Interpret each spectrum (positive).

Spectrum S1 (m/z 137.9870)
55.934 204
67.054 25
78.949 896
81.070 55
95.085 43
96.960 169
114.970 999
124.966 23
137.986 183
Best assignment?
No annotation. Eluted at 5.7 min. Energy setting: 35.

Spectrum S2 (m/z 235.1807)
58.065 41 C3H8N+
86.096 999 C5H12N+
Annotation?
Likely formula C14H22N2O ([M+H]+, ion C14H23N2O+). (p = 0.99). Eluted at 5.7 min. Energy setting: 35.

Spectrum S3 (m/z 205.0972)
55.934 28
74.023 64 C2H4NO2+
80.945 27
91.054 91 C7H7+
115.054 105 C9H7+ (loss of C2H6N2O2)
117.057 56
117.070 77 C9H9+ (loss of C2H4N2O2)
118.065 999 C8H8N+ (*c1c[nH]c2ccccc12)
130.065 68 C9H8N+ indolylmethyl (quinolinium)
132.080 180 C9H10N+ (*Cc1c[nH]c2ccccc12)
142.065 59 C10H8N+ (loss of CH5NO2)
143.073 103 C10H9N+•
144.081 209 C10H10N+ (loss of CH3NO2)
146.060 760 C9H8NO+ (loss of C2H5NO)
159.091 68 C10H11N2+ tryptophan immonium
170.060 52 C11H8NO+ (loss of H2O + NH3)
188.070 407 C11H10NO2+ (loss of NH3)
Annotation?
[M+H]+, C11H12N2O2, NC(Cc1c[nH]c2ccccc12)C(=O)O, Tryptophan [level 2]. Compound class: Organoheterocyclic compounds > Indoles and derivatives. Eluted at 5.7 min. Energy setting: 35.

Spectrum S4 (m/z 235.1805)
58.065 39
86.096 999 C5H12N+
235.180 21 precursor
Best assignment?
Likely formula C14H22N2O ([M+H]+, ion C14H23N2O+). (p = 0.99). Eluted at 5.8 min. Energy setting: 35.

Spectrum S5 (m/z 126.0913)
41.038 216 C3H5+ (loss of C4H7NO)
42.034 33
53.038 45 C4H5+ (loss of C3H7NO)
56.965 162
58.065 62 C3H8N+ (loss of C4H4O)
60.074 27
61.092 66
62.088 170
68.049 55 C4H6N+ (loss of C3H6O)
69.033 465 C4H5O+ (loss of C3H7N)
70.065 451 C4H8N+ (loss of C3H4O)
80.049 68 C5H6N+ (loss of C2H6O)
84.959 205
98.060 999 C5H8NO+ (loss of C2H4)
98.096 52 C6H12N+ (loss of CO)
102.970 28
108.044 40
126.091 909 precursor
Identity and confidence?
Ion formula C7H12NO+; adduct and structure open. Possibly formed in the source. (p = 0.98). Eluted at 5.8 min. Energy setting: 35.

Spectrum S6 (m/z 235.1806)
58.065 42 C3H8N+
86.096 999 C5H12N+
120.080 24
Best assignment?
Likely formula C14H22N2O ([M+H]+, ion C14H23N2O+). (p = 0.99). Eluted at 5.9 min. Energy setting: 35.

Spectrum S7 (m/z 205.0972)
55.934 152
72.937 60
74.023 62 C2H4NO2+
80.945 176
91.054 70 C7H7+
115.054 71 C9H7+ (loss of C2H6N2O2)
116.966 53
117.057 54
117.070 60 C9H9+ (loss of C2H4N2O2)
118.065 999 C8H8N+ (*c1c[nH]c2ccccc12)
132.080 193 C9H10N+ (*Cc1c[nH]c2ccccc12)
142.065 63 C10H8N+ (loss of CH5NO2)
143.072 112 C10H9N+•
144.080 198 C10H10N+ (loss of CH3NO2)
146.060 751 C9H8NO+ (loss of C2H5NO)
159.091 72 C10H11N2+ tryptophan immonium
170.059 52 C11H8NO+ (loss of H2O + NH3)
188.070 408 C11H10NO2+ (loss of NH3)
Which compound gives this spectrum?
[M+H]+ of Tryptophan (C11H12N2O2); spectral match. NC(Cc1c[nH]c2ccccc12)C(=O)O. Class: Organoheterocyclic compounds > Indoles and derivatives. Eluted at 5.9 min. Energy setting: 35.

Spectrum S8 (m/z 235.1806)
58.065 43 C3H8N+
86.096 999 C5H12N+
What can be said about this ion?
Likely formula C14H22N2O ([M+H]+, ion C14H23N2O+). (p = 0.99). Eluted at 5.9 min. Energy setting: 35.

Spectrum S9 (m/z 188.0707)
42.034 73 C2H4N+
70.065 536
72.080 310
78.949 69
91.054 247 C7H7+ (loss of C4H3NO2)
114.091 327
114.971 59
115.054 164 C9H7+ (loss of C2H3NO2)
117.057 51
117.070 49 C9H9+ (loss of C2HNO2)
118.065 999 C8H8N+ (loss of C3H2O2)
142.065 51 C10H8N+ (loss of CH2O2)
142.086 357
143.072 139 C10H9N+•
144.081 136 C10H10N+ (loss of CO2)
146.060 623 C9H8NO+ (loss of C2H2O)
170.059 56 C11H8NO+ (loss of H2O)
188.070 101 precursor
Best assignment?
Ion formula C11H10NO2+; adduct and structure open. Likely class: Indoles and derivatives. (p = 1.00). Eluted at 5.9 min. Energy setting: 35.

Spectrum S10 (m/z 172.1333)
55.018 999 C3H3O+
67.054 477 C5H7+
71.929 177
72.937 101
81.070 59 C6H9+ (loss of C3H9NO2)
89.940 153
91.054 348 C7H7+ (loss of C2H11NO2)
93.070 259 C7H9+ (loss of C2H9NO2)
95.085 727 C7H11+ (loss of C2H7NO2)
107.950 79
109.101 218 C8H13+ (loss of CH5NO2)
119.085 247 C9H11+ (loss of 2 H2O + NH3)
125.961 41
127.095 62
137.096 404 C9H13O+ (loss of H2O + NH3)
148.977 91
154.122 683 C9H16NO+ (loss of H2O)
172.133 264 precursor
Identity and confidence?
gabapentin, C9H17NO2, [M+H]+, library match (level 2). SMILES NCC1(CC(=O)O)CCCCC1. Compound class: Carboxylic acids and derivatives. Eluted at 5.9 min. Energy setting: 35.

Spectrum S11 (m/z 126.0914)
41.038 531 C3H5+ (loss of C4H7NO)
42.034 28 C2H4N+ (loss of C5H8O)
55.054 53 C4H7+ (loss of C3H5NO)
56.049 33 C3H6N+ (loss of C4H6O)
58.065 197 C3H8N+ (loss of C4H4O)
69.033 999 C4H5O+ (loss of C3H7N)
70.065 43 C4H8N+ (loss of C3H4O)
98.060 33
98.096 137 C6H12N+ (loss of CO)
126.091 443 precursor
Best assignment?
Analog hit: N-Vinyl-2-pyrrolidone | C=CN1CCCC1=O | [M+H]+ | delta +14.0157 | +CH2. Ion C7H12NO+, neutral C7H11NO. Suggests one more CH2 (methylated form or homolog). Eluted at 5.9 min. Energy setting: 35.

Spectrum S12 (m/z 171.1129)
41.038 72 C3H5+
55.054 24 C4H7+
58.065 71 C3H8N+
69.033 345 C4H5O+
98.096 69 C6H12N+ (loss of C2H3NO2)
126.091 999 C7H12NO+ (loss of CH3NO)
154.086 25 C8H12NO2+ (loss of NH3)
Identity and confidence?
Putatively Levetiracetam (C8H14N2O2, [M+H]+): C1CCC(=O)N1C(CC)C(N)=O. Compound class: Organic acids and derivatives / Carboxylic acids and derivatives. Eluted at 6.0 min. Energy setting: 35.

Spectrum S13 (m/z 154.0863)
41.038 260 C3H5+
55.054 43 C4H7+ (loss of C4H5NO2)
58.065 157 C3H8N+ (loss of C5H4O2)
69.033 806 C4H5O+ (loss of C4H7NO)
70.065 33
72.937 44
80.945 40
98.060 28
98.096 131 C6H12N+ (loss of C2O2)
116.966 25
126.091 999 C7H12NO+ (loss of CO)
130.981 52
What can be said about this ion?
Ion formula C8H12NO2+; adduct and structure open. Likely class: Carboxylic acids and derivatives. (p = 1.00). Eluted at 6.0 min. Energy setting: 35.

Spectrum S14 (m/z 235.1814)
58.065 42 C3H8N+
86.096 999 C5H12N+
126.091 33
Which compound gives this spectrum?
Likely formula C14H22N2O ([M+H]+, ion C14H23N2O+). (p = 0.99). Eluted at 6.0 min. Energy setting: 35.

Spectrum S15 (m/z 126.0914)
41.038 477 C3H5+ (loss of C4H7NO)
42.034 25 C2H4N+ (loss of C5H8O)
55.054 45 C4H7+ (loss of C3H5NO)
56.049 27 C3H6N+ (loss of C4H6O)
58.065 179 C3H8N+ (loss of C4H4O)
69.033 999 C4H5O+ (loss of C3H7N)
70.065 46 C4H8N+ (loss of C3H4O)
98.060 40
98.096 171 C6H12N+ (loss of CO)
126.091 577 precursor
What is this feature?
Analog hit: N-Vinyl-2-pyrrolidone | C=CN1CCCC1=O | [M+H]+ | delta +14.0157 | +CH2. Formula C7H11NO, [M+H]+. Reads as one more CH2 (methylated form or homolog). Eluted at 6.0 min. Energy setting: 35.

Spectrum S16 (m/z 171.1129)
41.038 61 C3H5+
55.054 31 C4H7+
58.065 68 C3H8N+
69.033 320 C4H5O+
78.997 48
97.007 51
98.096 63 C6H12N+ (loss of C2H3NO2)
126.091 999 C7H12NO+ (loss of CH3NO)
154.086 30 C8H12NO2+ (loss of NH3)
Which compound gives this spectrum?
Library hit: Levetiracetam; C8H14N2O2; [M+H]+; C(C)C(C(N)=O)N1CCCC1=O. Belongs to Organic acids and derivatives / Carboxylic acids and derivatives. Eluted at 6.0 min. Energy setting: 35.

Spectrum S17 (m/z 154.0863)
41.038 219 C3H5+
55.054 46 C4H7+ (loss of C4H5NO2)
58.065 142 C3H8N+ (loss of C5H4O2)
64.950 43
69.033 713 C4H5O+ (loss of C4H7NO)
70.065 25
71.940 21
72.937 103
80.945 189
90.947 28
98.060 22
98.096 104 C6H12N+ (loss of C2O2)
98.955 67
112.971 61
113.963 22
116.966 143
126.091 999 C7H12NO+ (loss of CO)
130.981 282
Best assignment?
Ion formula C8H12NO2+; adduct and structure open. Likely class: Carboxylic acids and derivatives. (p = 1.00). Eluted at 6.0 min. Energy setting: 35.

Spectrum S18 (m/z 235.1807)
58.065 34
86.096 999 C5H12N+
What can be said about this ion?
Likely formula C14H22N2O ([M+H]+, ion C14H23N2O+). (p = 0.99). Eluted at 6.0 min. Energy setting: 35.

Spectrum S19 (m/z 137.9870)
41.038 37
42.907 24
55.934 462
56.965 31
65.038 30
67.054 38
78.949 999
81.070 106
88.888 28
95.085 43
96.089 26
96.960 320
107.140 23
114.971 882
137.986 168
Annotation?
Not annotated. Eluted at 6.1 min. Energy setting: 35.

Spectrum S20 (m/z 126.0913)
41.038 508 C3H5+ (loss of C4H7NO)
42.034 26 C2H4N+ (loss of C5H8O)
55.054 51 C4H7+ (loss of C3H5NO)
56.049 29 C3H6N+ (loss of C4H6O)
56.965 26
58.065 208 C3H8N+ (loss of C4H4O)
62.088 24
69.033 999 C4H5O+ (loss of C3H7N)
70.065 48 C4H8N+ (loss of C3H4O)
80.049 21
84.959 30
98.060 36
98.096 148 C6H12N+ (loss of CO)
126.091 496 precursor
What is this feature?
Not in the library, but it fragments like N-Vinyl-2-pyrrolidone (C=CN1CCCC1=O) offset by +14.0157 = +CH2. That gives C7H11NO ([M+H]+). Suggests one more CH2 (methylated form or homolog). Possibly an in-source product of S16. Eluted at 6.1 min. Energy setting: 35.

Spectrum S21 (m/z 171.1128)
41.038 68 C3H5+
46.065 41
55.054 52 C4H7+
55.934 22
58.065 74 C3H8N+
60.986 27
69.033 310 C4H5O+
71.929 34
72.044 49
78.997 86
88.952 22
89.071 25
97.007 203
98.096 73 C6H12N+ (loss of C2H3NO2)
120.023 46
126.091 999 C7H12NO+ (loss of CH3NO)
130.008 32
154.086 24 C8H12NO2+ (loss of NH3)
What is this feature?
[M+H]+ of C8H14N2O2. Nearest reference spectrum Levetiracetam, C1CCN(C(CC)C(N)=O)C1=O; the fit is partial, so an isomer is as likely. (Organic acids and derivatives / Carboxylic acids and derivatives). Eluted at 6.1 min. Energy setting: 35.

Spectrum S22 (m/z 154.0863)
41.038 232 C3H5+
55.054 41 C4H7+ (loss of C4H5NO2)
58.065 188 C3H8N+ (loss of C5H4O2)
59.073 37
64.950 105
69.033 736 C4H5O+ (loss of C4H7NO)
71.940 65
72.937 222
80.945 491
90.947 73
98.060 37
98.096 115 C6H12N+ (loss of C2O2)
98.955 171
112.971 135
113.963 72
116.966 340
126.091 999 C7H12NO+ (loss of CO)
130.981 732
What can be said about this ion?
Ion formula C8H12NO2+; adduct and structure open. Likely class: Carboxylic acids and derivatives. (p = 1.00). Eluted at 6.1 min. Energy setting: 35.

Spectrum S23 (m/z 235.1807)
58.065 41 C3H8N+
86.096 999 C5H12N+
Which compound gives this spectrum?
Likely formula C14H22N2O ([M+H]+, ion C14H23N2O+). (p = 0.99). Eluted at 6.1 min. Energy setting: 35.

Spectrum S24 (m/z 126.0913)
41.038 549 C3H5+ (loss of C4H7NO)
42.034 23
55.054 59 C4H7+ (loss of C3H5NO)
56.049 35
56.965 48
58.065 209 C3H8N+ (loss of C4H4O)
62.088 65
69.033 999 C4H5O+ (loss of C3H7N)
70.065 50 C4H8N+ (loss of C3H4O)
80.049 26
84.959 56
98.060 34
98.096 128 C6H12N+ (loss of CO)
126.091 446 precursor
What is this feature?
Ion formula C7H12NO+; adduct and structure open. Possibly formed in the source. (p = 1.00). Eluted at 6.1 min. Energy setting: 35.

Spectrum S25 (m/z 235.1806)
58.065 34
86.096 999 C5H12N+
Best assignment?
Likely formula C14H22N2O ([M+H]+, ion C14H23N2O+). (p = 0.99). Eluted at 6.2 min. Energy setting: 35.

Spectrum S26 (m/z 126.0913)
41.038 530 C3H5+ (loss of C4H7NO)
42.034 38
55.054 46 C4H7+ (loss of C3H5NO)
56.049 23
56.965 56
58.065 183 C3H8N+ (loss of C4H4O)
61.092 27
62.088 70
68.049 22
69.033 999 C4H5O+ (loss of C3H7N)
70.065 46 C4H8N+ (loss of C3H4O)
80.049 23
84.959 68
98.060 28
98.096 126 C6H12N+ (loss of CO)
108.044 28
126.091 437 precursor
What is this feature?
Ion formula C7H12NO+; adduct and structure open. (p = 1.00). Eluted at 6.2 min. Energy setting: 35.

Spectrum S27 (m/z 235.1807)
58.065 42 C3H8N+
86.096 999 C5H12N+
What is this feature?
Likely formula C14H22N2O ([M+H]+, ion C14H23N2O+). (p = 0.99). Eluted at 6.2 min. Energy setting: 35.

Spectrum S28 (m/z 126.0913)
41.038 510 C3H5+ (loss of C4H7NO)
42.034 36
55.054 57 C4H7+ (loss of C3H5NO)
56.049 31
56.965 80
58.065 175 C3H8N+ (loss of C4H4O)
61.092 29
62.088 94
69.033 999 C4H5O+ (loss of C3H7N)
70.065 49 C4H8N+ (loss of C3H4O)
80.049 35
84.959 92
98.060 37
98.096 145 C6H12N+ (loss of CO)
108.044 23
126.091 443 precursor
Annotation?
Ion formula C7H12NO+; adduct and structure open. (p = 1.00). Eluted at 6.2 min. Energy setting: 35.

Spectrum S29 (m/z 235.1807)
58.065 41 C3H8N+
86.096 999 C5H12N+
Identity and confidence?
Likely formula C14H22N2O ([M+H]+, ion C14H23N2O+). (p = 0.99). Eluted at 6.3 min. Energy setting: 35.

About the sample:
Organism or sample type: Homo sapiens
Acquired on: Thermo Orbitrap Fusion Lumos Tribrid
Treatment: CD19 CAR T cell therapy
Time: day 28 after CAR T infusion
Clinical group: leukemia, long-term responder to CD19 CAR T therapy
Method: reversed-phase positive
Material: bone marrow serum
Sample: outcome: Long-term responders
Data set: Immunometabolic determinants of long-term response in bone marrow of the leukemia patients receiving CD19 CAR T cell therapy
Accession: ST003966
